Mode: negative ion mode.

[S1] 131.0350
69.0346 = 2; 87.0451 = 100 (C4H7O2- (loss of CO2)); 88.0484 = 4; 113.0244 = 6 (C5H5O3- (loss of H2O)); 131.0350 = 19 (C5H7O4- (precursor)).
What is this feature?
Composition C5H7O4-; not identified further. Likely class: Fatty Acyls. Estimated probability 1.00. CE 27.5.

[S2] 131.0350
69.0345 = 1; 73.0293 = 2; 87.0451 = 100 (C4H7O2- (loss of CO2)); 88.0484 = 4; 113.0244 = 6 (C5H5O3- (loss of H2O)); 114.0197 = 1; 131.0350 = 20 (C5H7O4- (precursor)).
Which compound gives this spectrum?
Composition C5H7O4-; not identified further. Likely class: Fatty Acyls. Estimated probability 1.00. CE 27.5.

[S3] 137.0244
69.0345 = 23; 79.0721 = 1; 81.0345 = 1; 83.0138 = 73 (C4H3O2- (loss of C3H2O)); 84.0172 = 2; 93.0345 = 54 (C6H5O- (loss of CO2)); 94.0382 = 2; 108.0219 = 4; 109.0294 = 28 (C6H5O2- (loss of CO)); 137.0244 = 100 (C7H5O3- (precursor)).
Annotation?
Ion C7H5O3-, likely [M-H]- of C7H6O3; structure open. Estimated probability 0.99. CE 27.5.
Possible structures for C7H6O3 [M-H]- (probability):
3,5-Dihydroxybenzaldehyde, O=Cc1cc(O)cc(O)c1: 16%
3,6-dihydroxycyclohepta-2,4,6-trien-1-one, O=c1cc(O)ccc(O)c1: 11%
O=c1ccc(O)ccc1O (in silico): 7%
O=C1C=CC(O)=CC1=CO: 6%
not listed: 60%

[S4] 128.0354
67.0187 = 1 (C4H3O- (loss of CH3NO2)); 71.0124 = 1; 82.0299 = 3 (C4H4NO- (loss of CH2O2)); 84.0457 = 1 (C4H6NO- (loss of CO2)); 85.0293 = 1 (C4H5O2- (loss of HNCO)); 128.0354 = 100 (C5H6NO3- (precursor)).
Annotation?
Composition C5H6NO3-; not identified further. Estimated probability 1.00. CE 27.5.

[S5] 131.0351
69.0345 = 1; 70.0296 = 1; 87.0451 = 100 (C4H7O2- (loss of CO2)); 88.0484 = 4; 113.0245 = 5 (C5H5O3- (loss of H2O)); 114.0195 = 2; 131.0350 = 15 (C5H7O4- (precursor)).
Identity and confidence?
Composition C5H7O4-; not identified further. Likely class: Fatty Acyls. Estimated probability 1.00. CE 27.5.

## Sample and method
Species named by the depositors: Stemona japonica
Mass spectrometer: Q Exactive
Project: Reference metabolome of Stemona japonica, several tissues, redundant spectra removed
